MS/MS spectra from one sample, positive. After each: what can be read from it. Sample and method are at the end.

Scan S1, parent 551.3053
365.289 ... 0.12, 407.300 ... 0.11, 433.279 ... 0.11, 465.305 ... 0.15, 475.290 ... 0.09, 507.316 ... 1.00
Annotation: C25H44N4NaO8+; most likely C25H44N4O8 as [M+Na]+. No structure assigned. This ion alone may not settle the call. tR 4.9 min.
Peak assignments: 465.305 C22H42N4NaO5+ | 475.290 C23H40N4NaO5+ | 507.316 C24H44N4NaO6+

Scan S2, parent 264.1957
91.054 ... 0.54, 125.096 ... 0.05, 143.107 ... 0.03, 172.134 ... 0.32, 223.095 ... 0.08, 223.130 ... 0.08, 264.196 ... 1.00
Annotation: C16H26NO2+; most likely C16H26NO2 as [M]+. No structure assigned. tR 4.8 min.
Peak assignments: 91.054 C7H7+ | 125.096 C8H13O+ | 143.107 C8H15O2+ | 172.134 C9H18NO2+ | 264.196 C16H26NO2+ precursor
Structure candidates, most likely first: COC(=O)CCCCC[N+](C)(C)Cc1ccccc1 as [M]+ (in silico) (21%) | methyl 6-[benzyl(ethyl)amino]hexanoate, CCN(CCCCCC(=O)OC)Cc1ccccc1 as [M+H]+ (9%) | something else (70%)

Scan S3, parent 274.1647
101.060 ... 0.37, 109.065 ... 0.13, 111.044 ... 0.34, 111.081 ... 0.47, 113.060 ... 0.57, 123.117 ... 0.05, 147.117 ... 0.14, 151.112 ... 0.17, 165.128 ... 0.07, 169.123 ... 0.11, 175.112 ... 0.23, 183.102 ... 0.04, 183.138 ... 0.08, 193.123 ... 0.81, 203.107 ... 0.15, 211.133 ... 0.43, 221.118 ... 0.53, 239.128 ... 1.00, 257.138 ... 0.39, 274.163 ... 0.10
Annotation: C13H24NO5+; most likely C13H20O5 as [M+NH4]+. No structure assigned. tR 5.0 min.
Peak assignments: 101.060 C5H9O2+ | 109.065 C7H9O+ | 111.044 C6H7O2+ | 111.081 C7H11O+ | 113.060 C6H9O2+ | 123.117 C9H15+ | 147.117 C11H15+ | 151.112 C10H15O+ | 165.128 C11H17O+ | 169.123 C10H17O2+ | 175.112 C12H15O+ | 183.102 C10H15O3+ | 183.138 C11H19O2+ | 193.123 C12H17O2+ | 203.107 C13H15O2+ | 211.133 C12H19O3+ | 221.118 C13H17O3+ | 239.128 C13H19O4+ | 257.138 C13H21O5+ | 274.163 C13H24NO5+ precursor
Structure candidates for C13H20O5 [M+NH4]+, most likely first: CC1CC(C)(C2OC(=O)C(C)C(O)C2C)OC1=O (37%) | CC(=O)C1(C)CC2(O)CC(C)(C(C)=O)OC2(C)O1 (8%) | something else (55%)

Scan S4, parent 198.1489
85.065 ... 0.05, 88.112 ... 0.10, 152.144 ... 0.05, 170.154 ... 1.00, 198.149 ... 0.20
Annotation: Ion formula C11H20NO2+; adduct and structure open. tR 4.7 min.
Peak assignments: 85.065 C5H9O+ | 88.112 C5H14N+ | 152.144 C10H18N+ | 170.154 C10H20NO+ | 198.149 C11H20NO2+ precursor

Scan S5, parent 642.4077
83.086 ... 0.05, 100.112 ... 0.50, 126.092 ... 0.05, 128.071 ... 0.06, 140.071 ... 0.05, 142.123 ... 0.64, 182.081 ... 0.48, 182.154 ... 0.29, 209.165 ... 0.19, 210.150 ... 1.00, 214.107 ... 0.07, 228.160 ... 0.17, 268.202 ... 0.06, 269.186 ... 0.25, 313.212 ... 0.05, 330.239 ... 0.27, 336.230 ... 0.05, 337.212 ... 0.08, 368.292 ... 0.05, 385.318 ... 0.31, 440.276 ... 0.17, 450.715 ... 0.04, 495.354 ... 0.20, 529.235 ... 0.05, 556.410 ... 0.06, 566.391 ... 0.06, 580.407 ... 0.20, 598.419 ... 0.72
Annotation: C31H56N5O9+; most likely C31H55N5O9 as [M+H]+. No structure assigned. Likely class: Carboxylic acids and derivatives. tR 5.1 min.
Peak assignments: 83.086 C6H11+ | 100.112 C6H14N+ | 126.092 C7H12NO+ | 128.071 C6H10NO2+ | 140.071 C7H10NO2+ | 142.123 C8H16NO+ | 182.081 C9H12NO3+ | 182.154 C11H20NO+ | 209.165 C12H21N2O+ | 210.150 C12H20NO2+ | 214.107 C10H16NO4+ | 228.160 C12H22NO3+ | 268.202 C14H26N3O2+ | 269.186 C14H25N2O3+ | 313.212 C16H29N2O4+ | 330.239 C16H32N3O4+ | 368.292 C20H38N3O3+ | 385.318 C20H41N4O3+ | 440.276 C22H38N3O6+ | 566.391 C29H52N5O6+ | 580.407 C30H54N5O6+ | 598.419 C30H56N5O7+

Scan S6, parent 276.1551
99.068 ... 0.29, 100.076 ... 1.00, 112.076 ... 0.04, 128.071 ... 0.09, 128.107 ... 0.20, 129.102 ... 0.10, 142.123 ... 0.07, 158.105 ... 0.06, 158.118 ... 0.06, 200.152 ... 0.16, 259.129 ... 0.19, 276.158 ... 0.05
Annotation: C11H22N3O5+; most likely C11H21N3O5 as [M+H]+. No structure assigned. tR 4.8 min.
Peak assignments: 100.076 C5H10NO+ | 112.076 C6H10NO+ | 128.071 C6H10NO2+ | 128.107 C7H14NO+ | 129.102 C6H13N2O+ | 142.123 C8H16NO+ | 158.118 C8H16NO2+ | 259.129 C11H19N2O5+ | 276.158 C11H22N3O5+ precursor

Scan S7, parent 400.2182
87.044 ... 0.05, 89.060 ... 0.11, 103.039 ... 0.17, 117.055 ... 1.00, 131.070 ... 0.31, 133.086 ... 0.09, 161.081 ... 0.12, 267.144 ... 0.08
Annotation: Tentative composition C16H34NO10+. tR 4.7 min.
Peak assignments: 87.044 C4H7O2+ | 89.060 C4H9O2+ | 103.039 C4H7O3+ | 117.055 C5H9O3+ | 131.070 C6H11O3+ | 133.086 C6H13O3+ | 161.081 C7H13O4+ | 267.144 C11H23O7+
Structure candidates for C16H30O10 [M+NH4]+, most likely first: COC(=O)COCCOCCOCCOCCOCCOCC(=O)OC (30%) | O=C(O)CCOCCOCCOCCOCCOCCOCCC(=O)O (26%) | something else (44%)

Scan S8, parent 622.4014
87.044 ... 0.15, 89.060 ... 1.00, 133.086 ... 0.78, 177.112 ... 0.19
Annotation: C27H60NO14+; most likely C27H56O14 as [M+NH4]+. No structure assigned. Likely class: Organooxygen compounds. tR 4.9 min.
Peak assignments: 87.044 C4H7O2+ | 89.060 C4H9O2+ | 133.086 C6H13O3+ | 177.112 C8H17O4+
Structure candidates for C27H56O14 [M+NH4]+, most likely first: COCCOCCOCCOCCOCCOCCOCCOCCOCCOCCOCCOCCOCCO (30%) | CC(O)COCCOCCOCCOCCOCCOCCOCCOCCOCCOCCOCCOCCO (in silico) (4%) | something else (66%)

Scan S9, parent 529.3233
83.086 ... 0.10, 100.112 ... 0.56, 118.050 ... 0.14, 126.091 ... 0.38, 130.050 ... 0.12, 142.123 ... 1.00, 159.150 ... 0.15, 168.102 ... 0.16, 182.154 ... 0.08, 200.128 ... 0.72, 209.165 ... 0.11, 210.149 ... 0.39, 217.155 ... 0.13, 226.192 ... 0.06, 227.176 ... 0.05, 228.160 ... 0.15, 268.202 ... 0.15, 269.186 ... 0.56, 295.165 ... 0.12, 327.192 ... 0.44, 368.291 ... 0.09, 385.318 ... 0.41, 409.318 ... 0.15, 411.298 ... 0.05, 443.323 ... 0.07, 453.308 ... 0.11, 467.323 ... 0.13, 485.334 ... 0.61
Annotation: C25H45N4O8+; most likely C25H44N4O8 as [M+H]+. No structure assigned. tR 4.9 min.
Peak assignments: 83.086 C6H11+ | 100.112 C6H14N+ | 118.050 C4H8NO3+ | 126.091 C7H12NO+ | 130.050 C5H8NO3+ | 142.123 C8H16NO+ | 159.150 C8H19N2O+ | 168.102 C9H14NO2+ | 182.154 C11H20NO+ | 200.128 C10H18NO3+ | 209.165 C12H21N2O+ | 210.149 C12H20NO2+ | 217.155 C10H21N2O3+ | 226.192 C12H24N3O+ | 227.176 C12H23N2O2+ | 228.160 C12H22NO3+ | 268.202 C14H26N3O2+ | 269.186 C14H25N2O3+ | 295.165 C15H23N2O4+ | 327.192 C16H27N2O5+ | 368.291 C20H38N3O3+ | 385.318 C20H41N4O3+ | 409.318 C22H41N4O3+ | 411.298 C21H39N4O4+ | 443.323 C22H43N4O5+ | 453.308 C23H41N4O5+ | 467.323 C24H43N4O5+ | 485.334 C24H45N4O6+

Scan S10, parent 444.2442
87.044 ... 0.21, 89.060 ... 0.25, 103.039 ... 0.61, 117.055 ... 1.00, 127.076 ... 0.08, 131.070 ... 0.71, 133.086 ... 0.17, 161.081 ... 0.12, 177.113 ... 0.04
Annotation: C18H38NO11+; most likely C18H34O11 as [M+NH4]+. No structure assigned. Likely class: Carboxylic acids and derivatives. tR 4.9 min.
Peak assignments: 87.044 C4H7O2+ | 89.060 C4H9O2+ | 103.039 C4H7O3+ | 117.055 C5H9O3+ | 127.076 C7H11O2+ | 131.070 C6H11O3+ | 133.086 C6H13O3+ | 161.081 C7H13O4+ | 177.113 C8H17O4+
Structure candidates for C18H34O11 [M+NH4]+, most likely first: COC(=O)COCCOCCOCCOCCOCCOCCOCC(=O)OC (49%) | O=C(O)CCOCCOCCOCCOCCOCCOCCOCCC(=O)O (15%) | COC(=O)CCOCCOCCOCCOCCOCCOCCOCC(=O)O (4%) | something else (32%)

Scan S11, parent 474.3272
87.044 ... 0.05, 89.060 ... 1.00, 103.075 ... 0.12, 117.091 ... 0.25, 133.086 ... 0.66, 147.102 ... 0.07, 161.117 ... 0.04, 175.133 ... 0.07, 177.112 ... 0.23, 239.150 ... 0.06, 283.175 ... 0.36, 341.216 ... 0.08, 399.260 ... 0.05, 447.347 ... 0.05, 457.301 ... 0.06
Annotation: C21H48NO10+; most likely C21H44O10 as [M+NH4]+. No structure assigned. tR 5.1 min.
Peak assignments: 87.044 C4H7O2+ | 89.060 C4H9O2+ | 103.075 C5H11O2+ | 117.091 C6H13O2+ | 133.086 C6H13O3+ | 147.102 C7H15O3+ | 161.117 C8H17O3+ | 175.133 C9H19O3+ | 177.112 C8H17O4+ | 239.150 C10H23O6+ | 283.175 C12H27O7+ | 341.216 C15H33O8+ | 399.260 C18H39O9+ | 457.301 C21H45O10+
Structure candidates for C21H44O10 [M+NH4]+, most likely first: CC(CO)OCC(C)OCC(C)OCCOCCOCCOCCOCCOCCO (in silico) (15%) | CC(O)COC(C)COC(C)COCCOCCOCCOCCOCCOCCO (in silico) (4%) | something else (81%)

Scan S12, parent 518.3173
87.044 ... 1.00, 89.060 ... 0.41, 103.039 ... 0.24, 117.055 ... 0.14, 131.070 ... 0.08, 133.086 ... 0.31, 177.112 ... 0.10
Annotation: C22H48NO12+; most likely C22H44O12 as [M+NH4]+. No structure assigned. Likely class: Carboxylic acids and derivatives. tR 4.9 min.
Peak assignments: 87.044 C4H7O2+ | 89.060 C4H9O2+ | 103.039 C4H7O3+ | 117.055 C5H9O3+ | 131.070 C6H11O3+ | 133.086 C6H13O3+ | 177.112 C8H17O4+
Structure candidates for C22H44O12 [M+NH4]+, most likely first: CC(=O)OCCOCCOCCOCCOCCOCCOCCOCCOCCOCCO (in silico) (21%) | COC(=O)CCOCCOCCOCCOCCOCCOCCOCCOCCOCCO (3%) | something else (76%)

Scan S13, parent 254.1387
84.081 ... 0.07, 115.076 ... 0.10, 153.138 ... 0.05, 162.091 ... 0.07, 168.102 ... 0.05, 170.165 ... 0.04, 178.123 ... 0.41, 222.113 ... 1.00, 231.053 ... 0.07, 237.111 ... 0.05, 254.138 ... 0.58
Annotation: Ion formula C13H20NO4+; adduct and structure open. tR 4.9 min.
Peak assignments: 84.081 C5H10N+ | 115.076 C6H11O2+ | 162.091 C10H12NO+ | 168.102 C9H14NO2+ | 178.123 C11H16NO+ | 222.113 C12H16NO3+ | 254.138 C13H20NO4+ precursor
Structure candidates for C13H19NO4 [M+H]+, most likely first: COC(=O)C1C(=O)C(=CN(C)C)C(=O)CC1(C)C (21%) | dimethyl 1,2,4,6-tetramethyl-4H-pyridine-3,5-dicarboxylate, COC(=O)C1=C(C)N(C)C(C)=C(C(=O)OC)C1C (3%) | something else (76%)

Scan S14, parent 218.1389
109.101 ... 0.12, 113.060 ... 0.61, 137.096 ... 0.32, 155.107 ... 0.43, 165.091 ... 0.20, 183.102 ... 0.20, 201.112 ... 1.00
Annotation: Ion formula C10H20NO4+; adduct and structure open. tR 4.8 min.
Peak assignments: 109.101 C8H13+ | 113.060 C6H9O2+ | 137.096 C9H13O+ | 155.107 C9H15O2+ | 165.091 C10H13O2+ | 183.102 C10H15O3+ | 201.112 C10H17O4+

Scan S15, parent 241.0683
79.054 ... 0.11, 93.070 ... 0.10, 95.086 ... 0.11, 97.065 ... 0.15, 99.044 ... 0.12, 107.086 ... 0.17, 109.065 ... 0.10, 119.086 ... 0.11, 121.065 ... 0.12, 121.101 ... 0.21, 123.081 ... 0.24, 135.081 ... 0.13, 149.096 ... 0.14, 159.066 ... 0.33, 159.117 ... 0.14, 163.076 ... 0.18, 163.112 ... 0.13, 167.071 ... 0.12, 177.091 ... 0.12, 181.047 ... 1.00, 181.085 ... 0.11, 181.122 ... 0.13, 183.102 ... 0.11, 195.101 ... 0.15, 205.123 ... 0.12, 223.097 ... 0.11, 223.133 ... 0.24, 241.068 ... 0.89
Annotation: C9H14NaO6+; most likely C9H14O6 as [M+Na]+. No structure assigned. tR 5.0 min.
Peak assignments: 79.054 C6H7+ | 93.070 C7H9+ | 95.086 C7H11+ | 97.065 C6H9O+ | 99.044 C5H7O2+ | 109.065 C7H9O+ | 121.065 C8H9O+ | 123.081 C8H11O+ | 159.066 C7H11O4+ | 167.071 C9H11O3+ | 181.047 C7H10NaO4+ | 241.068 C9H14NaO6+ precursor

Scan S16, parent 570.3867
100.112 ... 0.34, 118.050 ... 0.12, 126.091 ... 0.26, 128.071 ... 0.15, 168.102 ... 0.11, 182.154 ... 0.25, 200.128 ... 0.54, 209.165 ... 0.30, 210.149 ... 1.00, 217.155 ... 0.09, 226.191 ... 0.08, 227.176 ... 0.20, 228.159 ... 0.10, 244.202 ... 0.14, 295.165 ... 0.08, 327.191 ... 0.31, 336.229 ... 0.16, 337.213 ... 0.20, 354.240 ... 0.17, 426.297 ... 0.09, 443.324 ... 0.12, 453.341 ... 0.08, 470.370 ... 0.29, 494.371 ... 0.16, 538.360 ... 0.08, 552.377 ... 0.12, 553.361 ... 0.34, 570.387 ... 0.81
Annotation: C28H52N5O7+; most likely C28H51N5O7 as [M+H]+. No structure assigned. tR 4.8 min.
Peak assignments: 100.112 C6H14N+ | 118.050 C4H8NO3+ | 126.091 C7H12NO+ | 128.071 C6H10NO2+ | 168.102 C9H14NO2+ | 182.154 C11H20NO+ | 200.128 C10H18NO3+ | 209.165 C12H21N2O+ | 210.149 C12H20NO2+ | 217.155 C10H21N2O3+ | 226.191 C12H24N3O+ | 227.176 C12H23N2O2+ | 228.159 C12H22NO3+ | 244.202 C12H26N3O2+ | 295.165 C15H23N2O4+ | 327.191 C16H27N2O5+ | 336.229 C18H30N3O3+ | 337.213 C18H29N2O4+ | 354.240 C18H32N3O4+ | 426.297 C22H40N3O5+ | 443.324 C22H43N4O5+ | 470.370 C24H48N5O4+ | 494.371 C26H48N5O4+ | 538.360 C27H48N5O6+ | 552.377 C28H50N5O6+ | 553.361 C28H49N4O7+ | 570.387 C28H52N5O7+ precursor

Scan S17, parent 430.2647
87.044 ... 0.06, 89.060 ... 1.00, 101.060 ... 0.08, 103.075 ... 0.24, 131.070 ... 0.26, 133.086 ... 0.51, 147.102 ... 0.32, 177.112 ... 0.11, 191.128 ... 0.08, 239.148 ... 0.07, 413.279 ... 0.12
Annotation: C18H40NO10+; most likely C18H36O10 as [M+NH4]+. No structure assigned. tR 4.9 min.
Peak assignments: 87.044 C4H7O2+ | 89.060 C4H9O2+ | 101.060 C5H9O2+ | 103.075 C5H11O2+ | 131.070 C6H11O3+ | 133.086 C6H13O3+ | 147.102 C7H15O3+ | 177.112 C8H17O4+ | 191.128 C9H19O4+ | 239.148 C10H23O6+
Structure candidates for C18H36O10 [M+NH4]+, most likely first: COC(=O)CCOCCOCCOCCOCCOCCOCCOCCO (18%) | COCCOCCOCCOCCOCCOCCOCCOCCC(=O)O (5%) | something else (77%)

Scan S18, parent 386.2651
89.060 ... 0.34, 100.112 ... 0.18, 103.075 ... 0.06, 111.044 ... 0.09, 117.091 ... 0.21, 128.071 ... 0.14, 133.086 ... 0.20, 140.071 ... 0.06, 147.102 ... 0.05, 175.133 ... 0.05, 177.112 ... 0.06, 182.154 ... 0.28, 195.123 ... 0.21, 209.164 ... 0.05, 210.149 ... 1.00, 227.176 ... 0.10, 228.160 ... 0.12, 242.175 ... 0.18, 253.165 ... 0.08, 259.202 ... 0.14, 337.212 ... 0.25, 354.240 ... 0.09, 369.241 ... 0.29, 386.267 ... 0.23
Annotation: C19H36N3O5+; most likely C19H35N3O5 as [M+H]+. No structure assigned. tR 4.7 min.
Peak assignments: 100.112 C6H14N+ | 103.075 C5H11O2+ | 111.044 C6H7O2+ | 117.091 C6H13O2+ | 128.071 C6H10NO2+ | 140.071 C7H10NO2+ | 147.102 C7H15O3+ | 175.133 C9H19O3+ | 182.154 C11H20NO+ | 195.123 C8H19O5+ | 209.164 C12H21N2O+ | 210.149 C12H20NO2+ | 227.176 C12H23N2O2+ | 228.160 C12H22NO3+ | 242.175 C13H24NO3+ | 259.202 C13H27N2O3+ | 337.212 C18H29N2O4+ | 354.240 C18H32N3O4+ | 386.267 C19H36N3O5+ precursor

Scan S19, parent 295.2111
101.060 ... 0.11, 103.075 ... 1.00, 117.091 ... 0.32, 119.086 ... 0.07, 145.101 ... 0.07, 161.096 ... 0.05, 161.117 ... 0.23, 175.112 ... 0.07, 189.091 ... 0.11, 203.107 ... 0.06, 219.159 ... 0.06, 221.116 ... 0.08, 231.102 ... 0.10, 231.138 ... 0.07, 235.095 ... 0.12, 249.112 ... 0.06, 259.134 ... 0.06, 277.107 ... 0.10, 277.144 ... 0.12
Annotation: C14H31O6+; most likely C14H30O6 as [M+H]+. No structure assigned. tR 4.8 min.
Peak assignments: 101.060 C5H9O2+ | 103.075 C5H11O2+ | 117.091 C6H13O2+ | 119.086 C9H11+ | 145.101 C11H13+ | 161.096 C11H13O+ | 161.117 C8H17O3+ | 219.159 C11H23O4+

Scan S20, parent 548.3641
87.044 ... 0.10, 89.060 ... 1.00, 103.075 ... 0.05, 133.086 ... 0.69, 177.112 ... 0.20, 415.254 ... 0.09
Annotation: C24H54NO12+; most likely C24H50O12 as [M+NH4]+. No structure assigned. Likely class: Organooxygen compounds. tR 5.0 min.
Peak assignments: 87.044 C4H7O2+ | 89.060 C4H9O2+ | 103.075 C5H11O2+ | 133.086 C6H13O3+ | 177.112 C8H17O4+ | 415.254 C18H39O10+
Structure candidates for C24H50O12 [M+NH4]+, most likely first: CCOCCOCCOCCOCCOCCOCCOCCOCCOCCOCCOCCO (in silico) (13%) | something else (87%)

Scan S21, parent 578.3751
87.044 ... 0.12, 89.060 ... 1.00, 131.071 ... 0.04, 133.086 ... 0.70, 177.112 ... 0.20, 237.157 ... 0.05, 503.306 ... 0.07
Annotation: C25H56NO13+; most likely C25H52O13 as [M+NH4]+. No structure assigned. Likely class: Organooxygen compounds. tR 4.7 min.
Peak assignments: 87.044 C4H7O2+ | 89.060 C4H9O2+ | 131.071 C6H11O3+ | 133.086 C6H13O3+ | 177.112 C8H17O4+ | 503.306 C22H47O12+
Structure candidates for C25H52O13 [M+NH4]+, most likely first: COCCOCCOCCOCCOCCOCCOCCOCCOCCOCCOCCOCCO (30%) | CC(O)COCCOCCOCCOCCOCCOCCOCCOCCOCCOCCOCCO (13%) | OCCCOCCOCCOCCOCCOCCOCCOCCOCCOCCOCCOCCO (in silico) (4%) | something else (53%)

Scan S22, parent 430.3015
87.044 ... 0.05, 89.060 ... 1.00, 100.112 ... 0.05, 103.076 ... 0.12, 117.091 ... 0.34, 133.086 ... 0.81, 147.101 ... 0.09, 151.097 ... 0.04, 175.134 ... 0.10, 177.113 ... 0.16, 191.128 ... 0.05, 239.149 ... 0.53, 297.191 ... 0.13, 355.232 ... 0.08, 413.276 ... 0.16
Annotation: C19H44NO9+; most likely C19H40O9 as [M+NH4]+. No structure assigned. Likely class: Organooxygen compounds. tR 4.9 min.
Peak assignments: 87.044 C4H7O2+ | 89.060 C4H9O2+ | 103.076 C5H11O2+ | 117.091 C6H13O2+ | 133.086 C6H13O3+ | 147.101 C7H15O3+ | 151.097 C6H15O4+ | 175.134 C9H19O3+ | 177.113 C8H17O4+ | 191.128 C9H19O4+ | 239.149 C10H23O6+ | 297.191 C13H29O7+ | 355.232 C16H35O8+ | 413.276 C19H41O9+

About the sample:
Organism or sample type: Pseudo-nitzschia multiseries
Mass spectrometer: Q-Exactive
Preparation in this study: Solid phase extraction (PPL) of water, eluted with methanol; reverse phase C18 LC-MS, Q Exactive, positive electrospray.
This injection: material: culture dissolved organic matter; extract: filtered (DOM)
Project: Pseudonitzschia Metabolomes
Repository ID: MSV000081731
